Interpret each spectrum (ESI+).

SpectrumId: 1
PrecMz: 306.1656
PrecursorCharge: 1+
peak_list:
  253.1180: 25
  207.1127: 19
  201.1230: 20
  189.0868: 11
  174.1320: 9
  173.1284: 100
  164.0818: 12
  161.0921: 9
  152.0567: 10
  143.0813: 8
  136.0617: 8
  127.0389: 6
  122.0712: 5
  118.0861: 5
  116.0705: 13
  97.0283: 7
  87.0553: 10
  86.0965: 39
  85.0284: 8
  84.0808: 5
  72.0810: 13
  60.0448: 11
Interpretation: Likely formula C12H23N3O6 ([M+H]+, ion C12H24N3O6+). Likely class: Polypeptides. Observed at 0.4 min.
Ranked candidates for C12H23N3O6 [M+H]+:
Ser-Leu-Ser, CC(C)CC(NC(=O)C(N)CO)C(=O)NC(CO)C(=O)O, p=17%
Leu-Ser-Ser, CC(C)CC(N)C(=O)NC(CO)C(=O)NC(CO)C(=O)O, p=3%
something else, p=80%
Peak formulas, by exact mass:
253.1180: C12H17N2O4+ (loss of 2 H2O + NH3)
207.1127: C11H15N2O2+ (loss of CH9NO4)
201.1230: C9H17N2O3+
189.0868: C7H13N2O4+
173.1284: C8H17N2O2+
164.0818: C8H10N3O+
161.0921: C6H13N2O3+
143.0813: C6H11N2O2+
127.0389: C6H7O3+
122.0712: C6H8N3+
118.0861: C5H12NO2+
116.0705: C5H10NO2+
97.0283: C5H5O2+
87.0553: C3H7N2O+
86.0965: C5H12N+
85.0284: C4H5O2+
84.0808: C5H10N+
72.0810: C4H10N+
60.0448: C2H6NO+

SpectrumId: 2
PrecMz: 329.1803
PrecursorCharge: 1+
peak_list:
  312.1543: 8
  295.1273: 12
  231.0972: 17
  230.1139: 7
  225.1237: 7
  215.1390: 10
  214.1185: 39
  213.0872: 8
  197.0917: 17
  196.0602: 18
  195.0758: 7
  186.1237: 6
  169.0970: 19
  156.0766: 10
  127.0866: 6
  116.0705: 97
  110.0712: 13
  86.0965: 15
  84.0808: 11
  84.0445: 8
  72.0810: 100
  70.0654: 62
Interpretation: Likely formula C14H24N4O5 ([M+H]+, ion C14H25N4O5+). Observed at 0.5 min.
Ranked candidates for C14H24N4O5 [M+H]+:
Val-Asn-Pro, CC(C)C(N)C(=O)NC(CC(N)=O)C(=O)N1CCCC1C(=O)O, p=47%
something else, p=53%
Peak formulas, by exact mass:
312.1543: C14H22N3O5+ (loss of NH3)
231.0972: C9H15N2O5+ (loss of C5H10N2)
230.1139: C9H16N3O4+ (loss of C5H9NO)
225.1237: C11H17N2O3+
215.1390: C10H19N2O3+
214.1185: C9H16N3O3+
213.0872: C9H13N2O4+
197.0917: C9H13N2O3+
196.0602: C9H10NO4+
195.0758: C9H11N2O3+
186.1237: C8H16N3O2+
169.0970: C8H13N2O2+
156.0766: C6H10N3O2+
127.0866: C6H11N2O+
116.0705: C5H10NO2+
110.0712: C5H8N3+
86.0965: C5H12N+
84.0808: C5H10N+
84.0445: C4H6NO+
72.0810: C4H10N+
70.0654: C4H8N+

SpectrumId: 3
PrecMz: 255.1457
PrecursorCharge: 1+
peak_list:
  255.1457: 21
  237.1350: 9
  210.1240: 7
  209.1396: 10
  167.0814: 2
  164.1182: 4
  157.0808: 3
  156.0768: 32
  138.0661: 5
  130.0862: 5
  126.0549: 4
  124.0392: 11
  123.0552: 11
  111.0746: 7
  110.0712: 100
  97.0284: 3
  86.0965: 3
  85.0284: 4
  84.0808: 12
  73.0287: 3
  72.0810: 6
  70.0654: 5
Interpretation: Formula C11H18N4O3, ion [M+H]+. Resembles histidyl-dl-valine (CC(C)C(NC(=O)C(N)Cc1c[nH]cn1)C(=O)O) but not peak for peak; possibly an isomer. Observed at 0.3 min.
Peak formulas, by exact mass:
255.1457: C11H19N4O3+ (precursor)
237.1350: C11H17N4O2+ (loss of H2O)
209.1396: C10H17N4O+ (loss of CH2O2)
164.1182: C9H14N3+ (loss of C2H5NO3)
156.0768: C6H10N3O2+ (loss of C5H9NO)
138.0661: C6H8N3O+
130.0862: C6H12NO2+
110.0712: C5H8N3+
86.0965: C5H12N+
85.0284: C4H5O2+
84.0808: C5H10N+
72.0810: C4H10N+
70.0654: C4H8N+

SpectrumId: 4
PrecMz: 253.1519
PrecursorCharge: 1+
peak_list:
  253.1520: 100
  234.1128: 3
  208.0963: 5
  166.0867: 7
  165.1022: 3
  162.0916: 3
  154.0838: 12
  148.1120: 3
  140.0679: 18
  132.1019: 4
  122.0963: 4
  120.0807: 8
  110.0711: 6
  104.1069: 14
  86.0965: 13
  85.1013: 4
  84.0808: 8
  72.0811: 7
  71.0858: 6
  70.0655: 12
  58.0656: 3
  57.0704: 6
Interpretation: Likely formula C11H22N2O3 ([M+Na]+, ion C11H22N2NaO3+). Observed at 0.7 min.
Peak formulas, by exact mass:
253.1520: C11H22N2NaO3+ (precursor)
166.0867: C9H12NO2+ (loss of C2H10NNaO)
165.1022: C9H13N2O+ (loss of C2H9NaO2)
162.0916: C10H12NO+ (loss of CH10NNaO2)
154.0838: C6H13NNaO2+ (loss of C5H9NO)
148.1120: C10H14N+
140.0679: C5H11NNaO2+
132.1019: C6H14NO2+
122.0963: C8H12N+
104.1069: C5H14NO+
86.0965: C5H12N+
85.1013: C6H13+
84.0808: C5H10N+
72.0811: C4H10N+
71.0858: C5H11+
70.0655: C4H8N+
58.0656: C3H8N+
57.0704: C4H9+

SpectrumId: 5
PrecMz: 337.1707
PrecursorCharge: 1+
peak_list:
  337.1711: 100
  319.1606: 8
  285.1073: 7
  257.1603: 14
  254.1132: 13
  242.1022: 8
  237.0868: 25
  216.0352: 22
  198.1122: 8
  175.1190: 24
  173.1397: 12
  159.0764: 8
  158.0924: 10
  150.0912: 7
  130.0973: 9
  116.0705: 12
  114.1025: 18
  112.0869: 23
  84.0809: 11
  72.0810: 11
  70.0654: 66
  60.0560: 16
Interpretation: Likely formula C12H24N4O7 ([M+H]+, ion C12H25N4O7+). Observed at 0.3 min.
Peak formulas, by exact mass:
337.1711: C12H25N4O7+ (precursor)
319.1606: C12H23N4O6+ (loss of H2O)
257.1603: C11H21N4O3+ (loss of CH4O4)
254.1132: C11H16N3O4+ (loss of CH9NO3)
242.1022: C11H16NO5+ (loss of CH9N3O2)
237.0868: C11H13N2O4+
198.1122: C10H16NO3+
175.1190: C6H15N4O2+
173.1397: C7H17N4O+
159.0764: C6H11N2O3+
158.0924: C6H12N3O2+
150.0912: C9H12NO+
130.0973: C5H12N3O+
116.0705: C5H10NO2+
114.1025: C5H12N3+
112.0869: C5H10N3+
84.0809: C5H10N+
72.0810: C4H10N+
70.0654: C4H8N+

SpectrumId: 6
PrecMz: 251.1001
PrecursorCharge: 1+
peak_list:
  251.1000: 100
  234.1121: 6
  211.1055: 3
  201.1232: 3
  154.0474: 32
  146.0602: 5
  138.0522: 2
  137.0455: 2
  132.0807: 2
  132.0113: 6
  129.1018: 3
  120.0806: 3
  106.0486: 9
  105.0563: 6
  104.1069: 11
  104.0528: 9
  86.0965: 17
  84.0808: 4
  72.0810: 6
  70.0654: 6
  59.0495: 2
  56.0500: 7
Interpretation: Likely formula C10H16N2O4 ([M+Na]+, ion C10H16N2NaO4+). Observed at 0.7 min.
Peak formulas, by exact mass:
251.1000: C10H16N2NaO4+ (precursor)
154.0474: C5H9NNaO3+ (loss of C5H7NO)
146.0602: C9H8NO+
138.0522: C5H9NNaO2+
132.0807: C9H10N+
129.1018: C6H13N2O+
105.0563: C7H7N+•
104.1069: C5H14NO+
86.0965: C5H12N+
84.0808: C5H10N+
72.0810: C4H10N+
70.0654: C4H8N+
59.0495: C3H7O+
56.0500: C3H6N+

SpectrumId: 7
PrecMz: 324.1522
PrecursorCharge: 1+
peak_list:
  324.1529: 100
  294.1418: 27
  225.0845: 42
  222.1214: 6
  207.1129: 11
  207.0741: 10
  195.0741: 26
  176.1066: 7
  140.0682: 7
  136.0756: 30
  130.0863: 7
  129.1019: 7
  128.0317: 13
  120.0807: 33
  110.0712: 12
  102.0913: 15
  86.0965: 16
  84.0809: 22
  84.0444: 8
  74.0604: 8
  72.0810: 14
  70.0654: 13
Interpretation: Likely formula C13H23N3O5 ([M+Na]+, ion C13H23N3NaO5+). Another ion of the same compound would help confirm this. Observed at 0.5 min.
Peak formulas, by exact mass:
324.1529: C13H23N3NaO5+ (precursor)
294.1418: C12H21N3NaO4+ (loss of CH2O)
225.0845: C8H14N2NaO4+ (loss of C5H9NO)
222.1214: C9H17N3NaO2+
207.1129: C11H15N2O2+
207.0741: C8H12N2NaO3+
195.0741: C7H12N2NaO3+
176.1066: C11H14NO+
140.0682: C5H11NNaO2+
136.0756: C8H10NO+
130.0863: C6H12NO2+
129.1019: C6H13N2O+
128.0317: C3H7NNaO3+
110.0712: C5H8N3+
102.0913: C5H12NO+
86.0965: C5H12N+
84.0809: C5H10N+
84.0444: C4H6NO+
74.0604: C3H8NO+
72.0810: C4H10N+
70.0654: C4H8N+

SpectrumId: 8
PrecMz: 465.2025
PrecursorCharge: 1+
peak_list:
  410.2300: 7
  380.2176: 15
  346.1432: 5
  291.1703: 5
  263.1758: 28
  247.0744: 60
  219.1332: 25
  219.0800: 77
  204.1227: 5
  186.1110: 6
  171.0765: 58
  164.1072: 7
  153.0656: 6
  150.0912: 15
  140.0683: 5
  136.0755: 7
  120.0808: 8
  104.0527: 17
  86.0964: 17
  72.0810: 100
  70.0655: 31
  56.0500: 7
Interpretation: Likely formula C18H32N4O8S ([M+H]+, ion C18H33N4O8S+). Observed at 1.2 min.
Ranked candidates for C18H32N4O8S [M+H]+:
CSCCC(NC(=O)C(N)CC(=O)O)C(=O)NC(C(=O)NC(C(=O)O)C(C)O)C(C)C (in silico), p=15%
something else, p=85%
Peak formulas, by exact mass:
346.1432: C14H24N3O5S+
291.1703: C16H23N2O3+
263.1758: C15H23N2O2+
219.1332: C9H19N2O4+
204.1227: C9H18NO4+
171.0765: C7H11N2O3+
164.1072: C10H14NO+
153.0656: C7H9N2O2+
150.0912: C9H12NO+
136.0755: C8H10NO+
104.0527: C4H10NS+
86.0964: C5H12N+
72.0810: C4H10N+
70.0655: C4H8N+
56.0500: C3H6N+

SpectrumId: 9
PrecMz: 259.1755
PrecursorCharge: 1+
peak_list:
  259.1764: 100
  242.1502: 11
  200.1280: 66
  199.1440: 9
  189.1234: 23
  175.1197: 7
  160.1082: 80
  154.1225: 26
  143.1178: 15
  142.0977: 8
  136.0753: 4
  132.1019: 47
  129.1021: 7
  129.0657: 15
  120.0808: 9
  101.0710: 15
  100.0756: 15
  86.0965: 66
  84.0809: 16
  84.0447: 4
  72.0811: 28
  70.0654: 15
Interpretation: Likely formula C11H22N4O3 ([M+H]+, ion C11H23N4O3+). Observed at 1.1 min.
Ranked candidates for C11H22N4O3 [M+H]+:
CC(C)C(NC(=O)CCCCNC(=N)N)C(=O)O (in silico), p=19%
something else, p=81%
Peak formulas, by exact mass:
259.1764: C11H23N4O3+ (precursor)
242.1502: C11H20N3O3+ (loss of NH3)
200.1280: C10H18NO3+ (loss of CH5N3)
199.1440: C10H19N2O2+ (loss of CH4N2O)
189.1234: C8H17N2O3+ (loss of C3H6N2)
175.1197: C6H15N4O2+ (loss of C5H8O)
160.1082: C6H14N3O2+ (loss of C5H9NO)
154.1225: C9H16NO+
143.1178: C7H15N2O+
142.0977: C6H12N3O+
136.0753: C8H10NO+
132.1019: C6H14NO2+
129.1021: C6H13N2O+
129.0657: C5H9N2O2+
101.0710: C4H9N2O+
100.0756: C5H10NO+
86.0965: C5H12N+
84.0809: C5H10N+
84.0447: C4H6NO+
72.0811: C4H10N+
70.0654: C4H8N+

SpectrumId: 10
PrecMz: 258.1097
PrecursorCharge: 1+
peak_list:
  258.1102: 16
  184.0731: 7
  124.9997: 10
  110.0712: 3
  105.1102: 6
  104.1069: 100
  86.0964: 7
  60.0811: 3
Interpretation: Putatively Glycero-3-phosphocholine (C8H21NO6P, [M]+): C(O)C(O)COP(=O)(O)OCC[N+](C)(C)C. Observed at 0.3 min.
Peak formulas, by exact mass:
258.1102: C8H21NO6P+ (precursor)
184.0731: C5H15NO4P+ (loss of C3H6O2)
124.9997: C2H6O4P+
104.1069: C5H14NO+
86.0964: C5H12N+
60.0811: C3H10N+

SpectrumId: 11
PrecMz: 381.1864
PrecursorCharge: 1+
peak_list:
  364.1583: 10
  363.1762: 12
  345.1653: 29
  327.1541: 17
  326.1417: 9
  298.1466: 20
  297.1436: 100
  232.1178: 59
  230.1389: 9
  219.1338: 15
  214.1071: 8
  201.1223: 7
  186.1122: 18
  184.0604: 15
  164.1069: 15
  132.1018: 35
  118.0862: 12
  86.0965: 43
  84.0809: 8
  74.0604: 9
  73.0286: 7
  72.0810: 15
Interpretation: Likely formula C15H28N2O9 ([M+H]+, ion C15H29N2O9+). Observed at 0.4 min.
Peak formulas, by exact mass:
364.1583: C15H26NO9+ (loss of NH3)
363.1762: C15H27N2O8+ (loss of H2O)
345.1653: C15H25N2O7+ (loss of 2 H2O)
327.1541: C15H23N2O6+ (loss of 3 H2O)
297.1436: C14H21N2O5+ (loss of CH8O4)
232.1178: C10H18NO5+
230.1389: C11H20NO4+
219.1338: C9H19N2O4+
214.1071: C10H16NO4+
201.1223: C9H17N2O3+
186.1122: C9H16NO3+
184.0604: C8H10NO4+
164.1069: C10H14NO+
132.1018: C6H14NO2+
118.0862: C5H12NO2+
86.0965: C5H12N+
84.0809: C5H10N+
74.0604: C3H8NO+
73.0286: C3H5O2+
72.0810: C4H10N+

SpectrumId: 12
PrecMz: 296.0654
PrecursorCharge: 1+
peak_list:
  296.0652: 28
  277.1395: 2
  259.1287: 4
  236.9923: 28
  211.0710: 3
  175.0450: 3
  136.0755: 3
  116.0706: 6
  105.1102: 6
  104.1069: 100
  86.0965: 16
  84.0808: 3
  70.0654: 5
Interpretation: [M+K]+ of C8H20NO6P: Glycero-3-phosphocholine, C[N+](C)(C)CCOP(=O)([O-])OCC(O)CO. Observed at 0.3 min.
Ranked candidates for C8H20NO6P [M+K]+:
Glycero-3-phosphocholine, C[N+](C)(C)CCOP(=O)([O-])OCC(O)CO, p=93%
something else, p=7%
Peak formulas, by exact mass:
296.0652: C8H20KNO6P+ (precursor)
236.9923: C5H11KO6P+ (piece *CCOP(=O)([O-])OCC(O)CO)
116.0706: C5H10NO2+
104.1069: C5H14NO+ choline
86.0965: C5H12N+
70.0654: C4H8N+

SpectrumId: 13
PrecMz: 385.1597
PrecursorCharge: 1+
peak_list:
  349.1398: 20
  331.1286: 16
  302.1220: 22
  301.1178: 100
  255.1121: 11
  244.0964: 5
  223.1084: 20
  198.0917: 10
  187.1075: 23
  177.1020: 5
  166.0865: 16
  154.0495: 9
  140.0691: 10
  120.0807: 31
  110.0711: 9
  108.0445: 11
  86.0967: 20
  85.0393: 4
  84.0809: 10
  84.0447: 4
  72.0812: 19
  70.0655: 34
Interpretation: Likely formula C17H24N2O8 ([M+H]+, ion C17H25N2O8+). Likely class: Carboxylic acids and derivatives. Observed at 0.9 min.
Ranked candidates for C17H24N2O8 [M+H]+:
O=C(CNCC(=O)C(O)C(O)C(O)CO)NC(Cc1ccccc1)C(=O)O (in silico), p=9%
O=C(CNCC1(O)OC(CO)C(O)C1O)NC(Cc1ccccc1)C(=O)O (in silico), p=6%
something else, p=85%
Peak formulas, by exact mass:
349.1398: C17H21N2O6+ (loss of 2 H2O)
331.1286: C17H19N2O5+ (loss of 3 H2O)
301.1178: C16H17N2O4+ (loss of CH8O4)
255.1121: C15H15N2O2+
244.0964: C14H14NO3+
223.1084: C11H15N2O3+
198.0917: C13H12NO+
187.1075: C8H15N2O3+
177.1020: C10H13N2O+
166.0865: C9H12NO2+
154.0495: C7H8NO3+
108.0445: C6H6NO+
86.0967: C5H12N+
84.0809: C5H10N+
84.0447: C4H6NO+
72.0812: C4H10N+
70.0655: C4H8N+

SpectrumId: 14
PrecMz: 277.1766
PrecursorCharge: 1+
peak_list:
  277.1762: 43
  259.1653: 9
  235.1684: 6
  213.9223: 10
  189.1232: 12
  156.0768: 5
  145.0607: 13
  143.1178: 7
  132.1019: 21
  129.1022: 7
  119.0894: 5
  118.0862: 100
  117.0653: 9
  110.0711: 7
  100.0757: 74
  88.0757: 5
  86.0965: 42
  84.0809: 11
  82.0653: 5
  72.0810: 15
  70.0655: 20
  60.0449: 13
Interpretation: Likely formula C12H24N2O5 ([M+H]+, ion C12H25N2O5+). Likely class: Carboxylic acids and derivatives. Observed at 0.9 min.
Peak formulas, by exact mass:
277.1762: C12H25N2O5+ (precursor)
259.1653: C12H23N2O4+ (loss of H2O)
189.1232: C8H17N2O3+ (loss of C4H8O2)
145.0607: C5H9N2O3+
143.1178: C7H15N2O+
132.1019: C6H14NO2+
129.1022: C6H13N2O+
118.0862: C5H12NO2+
117.0653: C4H9N2O2+
100.0757: C5H10NO+
88.0757: C4H10NO+
86.0965: C5H12N+
84.0809: C5H10N+
82.0653: C5H8N+
72.0810: C4H10N+
70.0655: C4H8N+
60.0449: C2H6NO+

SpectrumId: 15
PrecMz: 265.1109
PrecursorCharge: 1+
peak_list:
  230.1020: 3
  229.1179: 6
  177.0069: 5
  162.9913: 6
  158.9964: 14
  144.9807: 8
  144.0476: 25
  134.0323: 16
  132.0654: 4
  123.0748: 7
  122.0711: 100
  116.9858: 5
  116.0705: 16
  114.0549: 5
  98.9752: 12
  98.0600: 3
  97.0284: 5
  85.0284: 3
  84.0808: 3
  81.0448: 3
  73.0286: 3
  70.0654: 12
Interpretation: The ion is C12H17N4OS+. Observed at 0.3 min.
Peak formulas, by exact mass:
144.0476: C6H10NOS+
122.0711: C6H8N3+
70.0654: C4H8N+

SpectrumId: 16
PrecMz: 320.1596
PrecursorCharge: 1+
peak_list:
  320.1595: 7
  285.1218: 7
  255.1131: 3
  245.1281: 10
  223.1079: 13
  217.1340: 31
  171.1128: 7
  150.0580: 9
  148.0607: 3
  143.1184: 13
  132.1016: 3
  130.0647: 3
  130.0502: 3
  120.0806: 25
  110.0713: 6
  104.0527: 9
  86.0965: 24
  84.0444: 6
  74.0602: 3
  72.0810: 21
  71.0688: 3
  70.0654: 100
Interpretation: The ion is C16H22N3O4+. Another ion of the same compound would help confirm this. Observed at 1.1 min.
Peak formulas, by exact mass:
320.1595: C16H22N3O4+ (precursor)
285.1218: C16H17N2O3+ (loss of H2O + NH3)
245.1281: C14H17N2O2+ (loss of C2H5NO2)
223.1079: C11H15N2O3+ (loss of C5H7NO)
217.1340: C13H17N2O+
171.1128: C8H15N2O2+
143.1184: C7H15N2O+
110.0713: C5H8N3+
86.0965: C5H12N+
84.0444: C4H6NO+
72.0810: C4H10N+
70.0654: C4H8N+

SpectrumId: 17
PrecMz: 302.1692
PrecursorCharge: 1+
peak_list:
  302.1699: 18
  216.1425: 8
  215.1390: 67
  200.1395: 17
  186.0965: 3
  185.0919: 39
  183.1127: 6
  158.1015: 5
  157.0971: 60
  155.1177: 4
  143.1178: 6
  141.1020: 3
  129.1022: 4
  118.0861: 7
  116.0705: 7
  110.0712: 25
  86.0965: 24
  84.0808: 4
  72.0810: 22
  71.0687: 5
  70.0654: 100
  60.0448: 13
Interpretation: Likely formula C13H23N3O5 ([M+H]+, ion C13H24N3O5+). Observed at 0.5 min.
Ranked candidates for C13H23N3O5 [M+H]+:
Ser-Pro-Val, CC(C)C(NC(=O)C1CCCN1C(=O)C(N)CO)C(=O)O, p=9%
Pro-Ser-Val, CC(C)C(NC(=O)C(CO)NC(=O)C1CCCN1)C(=O)O, p=5%
something else, p=86%
Peak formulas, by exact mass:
302.1699: C13H24N3O5+ (precursor)
215.1390: C10H19N2O3+ (loss of C3H5NO2)
200.1395: C9H18N3O2+
185.0919: C8H13N2O3+
183.1127: C9H15N2O2+
157.0971: C7H13N2O2+
155.1177: C8H15N2O+
143.1178: C7H15N2O+
118.0861: C5H12NO2+
116.0705: C5H10NO2+
110.0712: C5H8N3+
86.0965: C5H12N+
84.0808: C5H10N+
72.0810: C4H10N+
70.0654: C4H8N+
60.0448: C2H6NO+

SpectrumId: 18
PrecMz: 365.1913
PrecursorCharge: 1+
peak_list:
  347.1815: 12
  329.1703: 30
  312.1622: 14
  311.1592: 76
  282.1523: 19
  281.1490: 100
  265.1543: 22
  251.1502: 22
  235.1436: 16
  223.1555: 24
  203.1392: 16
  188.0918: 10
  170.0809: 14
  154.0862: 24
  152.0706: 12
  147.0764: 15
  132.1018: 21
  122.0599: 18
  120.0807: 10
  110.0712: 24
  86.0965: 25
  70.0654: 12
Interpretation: Likely formula C15H28N2O8 ([M+H]+, ion C15H29N2O8+). Likely class: Carboxylic acids and derivatives. Observed at 0.6 min.
Peak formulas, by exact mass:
347.1815: C15H27N2O7+ (loss of H2O)
329.1703: C15H25N2O6+ (loss of 2 H2O)
311.1592: C15H23N2O5+ (loss of 3 H2O)
281.1490: C14H21N2O4+ (loss of CH8O4)
265.1543: C14H21N2O3+
251.1502: C11H23O6+
235.1436: C13H19N2O2+
223.1555: C13H21NO2+•
203.1392: C9H19N2O3+
188.0918: C8H14NO4+
170.0809: C8H12NO3+
154.0862: C8H12NO2+
152.0706: C8H10NO2+
147.0764: C5H11N2O3+
132.1018: C6H14NO2+
122.0599: C7H8NO+
86.0965: C5H12N+
70.0654: C4H8N+

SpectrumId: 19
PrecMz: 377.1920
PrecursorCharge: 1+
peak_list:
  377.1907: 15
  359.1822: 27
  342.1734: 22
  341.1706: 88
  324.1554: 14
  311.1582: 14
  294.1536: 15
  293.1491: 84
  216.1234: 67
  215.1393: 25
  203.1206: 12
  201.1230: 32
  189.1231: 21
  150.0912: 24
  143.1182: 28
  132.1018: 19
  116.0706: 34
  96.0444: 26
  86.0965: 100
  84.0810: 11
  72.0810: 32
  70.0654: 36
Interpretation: Likely formula C16H28N2O8 ([M+H]+, ion C16H29N2O8+). Observed at 0.7 min.
Peak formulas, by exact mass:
377.1907: C16H29N2O8+ (precursor)
359.1822: C16H27N2O7+ (loss of H2O)
341.1706: C16H25N2O6+ (loss of 2 H2O)
293.1491: C15H21N2O4+ (loss of CH8O4)
216.1234: C10H18NO4+
215.1393: C10H19N2O3+
201.1230: C9H17N2O3+
189.1231: C8H17N2O3+
150.0912: C9H12NO+
143.1182: C7H15N2O+
132.1018: C6H14NO2+
116.0706: C5H10NO2+
96.0444: C5H6NO+
86.0965: C5H12N+
84.0810: C5H10N+
72.0810: C4H10N+
70.0654: C4H8N+

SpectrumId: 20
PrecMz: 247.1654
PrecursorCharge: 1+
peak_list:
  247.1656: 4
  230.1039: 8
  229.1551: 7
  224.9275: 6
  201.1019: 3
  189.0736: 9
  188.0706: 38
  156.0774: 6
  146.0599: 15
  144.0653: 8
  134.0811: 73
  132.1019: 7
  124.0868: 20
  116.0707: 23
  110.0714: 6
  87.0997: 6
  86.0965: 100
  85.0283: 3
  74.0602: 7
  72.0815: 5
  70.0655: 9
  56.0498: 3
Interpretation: Likely formula C11H22N2O4 ([M+H]+, ion C11H23N2O4+). Likely class: Carboxylic acids and derivatives. Observed at 1.1 min.
Peak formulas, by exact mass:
247.1656: C11H23N2O4+ (precursor)
229.1551: C11H21N2O3+ (loss of H2O)
144.0653: C6H10NO3+
134.0811: C5H12NO3+
132.1019: C6H14NO2+
116.0707: C5H10NO2+
86.0965: C5H12N+
74.0602: C3H8NO+
72.0815: C4H10N+
70.0655: C4H8N+

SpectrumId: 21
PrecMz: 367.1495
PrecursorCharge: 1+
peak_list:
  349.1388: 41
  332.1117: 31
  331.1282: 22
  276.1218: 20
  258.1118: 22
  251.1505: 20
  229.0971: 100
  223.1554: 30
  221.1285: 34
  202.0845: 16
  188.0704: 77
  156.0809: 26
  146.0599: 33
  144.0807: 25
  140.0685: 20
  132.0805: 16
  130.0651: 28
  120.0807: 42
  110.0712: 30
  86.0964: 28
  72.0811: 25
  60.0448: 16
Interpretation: Likely formula C17H22N2O7 ([M+H]+, ion C17H23N2O7+). Observed at 1.1 min.
Ranked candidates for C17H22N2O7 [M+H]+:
1-beta-D-Glucopyranosyl-L-tryptophan, NC(Cc1cn(C2OC(CO)C(O)C(O)C2O)c2ccccc12)C(=O)O, p=9%
Tryptophan 2-C-mannoside, NC(Cc1c(C2OC(CO)C(O)C(O)C2O)[nH]c2ccccc12)C(=O)O, p=6%
something else, p=85%
Peak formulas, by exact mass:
349.1388: C17H21N2O6+ (loss of H2O)
332.1117: C17H18NO6+ (loss of H2O + NH3)
331.1282: C17H19N2O5+ (loss of 2 H2O)
276.1218: C15H18NO4+ (loss of C2H5NO3)
258.1118: C15H16NO3+
251.1505: C14H21NO3+•
229.0971: C13H13N2O2+
223.1554: C13H21NO2+•
221.1285: C12H17N2O2+
188.0704: C11H10NO2+
156.0809: C11H10N+
146.0599: C9H8NO+
144.0807: C10H10N+
132.0805: C9H10N+
130.0651: C9H8N+
86.0964: C5H12N+
72.0811: C4H10N+
60.0448: C2H6NO+

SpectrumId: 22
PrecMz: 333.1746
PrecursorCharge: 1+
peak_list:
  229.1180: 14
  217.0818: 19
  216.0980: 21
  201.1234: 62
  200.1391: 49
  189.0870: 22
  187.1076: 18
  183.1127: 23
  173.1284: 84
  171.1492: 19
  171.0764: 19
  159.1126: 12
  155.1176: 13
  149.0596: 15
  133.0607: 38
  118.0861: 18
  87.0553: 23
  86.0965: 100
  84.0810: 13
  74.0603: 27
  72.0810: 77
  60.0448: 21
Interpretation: Likely formula C13H24N4O6 ([M+H]+, ion C13H25N4O6+). Observed at 0.4 min.
Peak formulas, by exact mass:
229.1180: C10H17N2O4+
217.0818: C8H13N2O5+
216.0980: C8H14N3O4+
201.1234: C9H17N2O3+
200.1391: C9H18N3O2+
189.0870: C7H13N2O4+
187.1076: C8H15N2O3+
183.1127: C9H15N2O2+
173.1284: C8H17N2O2+
171.1492: C9H19N2O+
171.0764: C7H11N2O3+
159.1126: C7H15N2O2+
155.1176: C8H15N2O+
149.0596: C9H9O2+
133.0607: C4H9N2O3+
118.0861: C5H12NO2+
87.0553: C3H7N2O+
86.0965: C5H12N+
84.0810: C5H10N+
74.0603: C3H8NO+
72.0810: C4H10N+
60.0448: C2H6NO+

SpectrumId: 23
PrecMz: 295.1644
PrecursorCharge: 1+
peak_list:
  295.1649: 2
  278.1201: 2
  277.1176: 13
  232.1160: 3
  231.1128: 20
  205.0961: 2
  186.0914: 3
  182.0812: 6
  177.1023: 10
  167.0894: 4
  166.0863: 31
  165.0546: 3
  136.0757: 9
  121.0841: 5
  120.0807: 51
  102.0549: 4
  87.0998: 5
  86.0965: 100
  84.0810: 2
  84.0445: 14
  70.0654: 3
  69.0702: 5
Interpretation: The ion is C15H23N2O4+. Possibly formed in the source. Observed at 1.1 min.
Peak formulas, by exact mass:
295.1649: C15H23N2O4+ (precursor)
231.1128: C13H15N2O2+ (loss of C2H8O2)
182.0812: C9H12NO3+
177.1023: C10H13N2O+
166.0863: C9H12NO2+
136.0757: C8H10NO+
86.0965: C5H12N+
84.0445: C4H6NO+
69.0702: C5H9+

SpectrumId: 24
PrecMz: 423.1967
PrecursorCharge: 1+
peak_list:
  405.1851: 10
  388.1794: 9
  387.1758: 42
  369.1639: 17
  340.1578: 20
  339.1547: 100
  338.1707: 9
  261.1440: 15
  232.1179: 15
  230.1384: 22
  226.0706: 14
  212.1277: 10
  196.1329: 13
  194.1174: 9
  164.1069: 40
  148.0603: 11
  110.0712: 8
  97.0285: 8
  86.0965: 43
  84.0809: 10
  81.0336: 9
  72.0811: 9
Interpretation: Likely formula C17H30N2O10 ([M+H]+, ion C17H31N2O10+). Likely class: Carboxylic acids and derivatives. Observed at 0.5 min.
Ranked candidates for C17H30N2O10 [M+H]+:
N-Fructosyl isoleucylglutamate, CCC(C)C(NCC1(O)OCC(O)C(O)C1O)C(=O)NC(CCC(=O)O)C(=O)O, p=14%
CC(C)CC(NCC(=O)C(O)C(O)C(O)CO)C(=O)NC(CCC(=O)O)C(=O)O (in silico), p=10%
something else, p=76%
Peak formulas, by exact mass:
405.1851: C17H29N2O9+ (loss of H2O)
387.1758: C17H27N2O8+ (loss of 2 H2O)
369.1639: C17H25N2O7+ (loss of 3 H2O)
339.1547: C16H23N2O6+ (loss of CH8O4)
261.1440: C11H21N2O5+
232.1179: C10H18NO5+
230.1384: C11H20NO4+
226.0706: C10H12NO5+
212.1277: C11H18NO3+
196.1329: C11H18NO2+
194.1174: C11H16NO2+
164.1069: C10H14NO+
148.0603: C5H10NO4+
97.0285: C5H5O2+
86.0965: C5H12N+
84.0809: C5H10N+
81.0336: C5H5O+
72.0811: C4H10N+

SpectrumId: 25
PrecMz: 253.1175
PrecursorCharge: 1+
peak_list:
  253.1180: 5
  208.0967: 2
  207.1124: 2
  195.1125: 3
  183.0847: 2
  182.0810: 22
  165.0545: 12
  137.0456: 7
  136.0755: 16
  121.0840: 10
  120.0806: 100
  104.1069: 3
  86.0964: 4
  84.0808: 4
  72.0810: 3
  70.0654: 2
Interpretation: The ion is C12H17N2O4+. Likely class: Carboxylic acids and derivatives. Observed at 0.5 min.
Peak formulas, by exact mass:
253.1180: C12H17N2O4+ (precursor)
182.0810: C9H12NO3+ (loss of C3H5NO)
165.0545: C9H9O3+ (loss of C3H8N2O)
136.0755: C8H10NO+
86.0964: C5H12N+

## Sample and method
Organism or sample type: Mus musculus
Instrument: Q Exactive
Strain: C57BL/6N
Material: feces
Method: C18 UHPLC, Q Exactive, positive mode
Title: Mouse Sleep Disruption Study and Intervation
MassIVE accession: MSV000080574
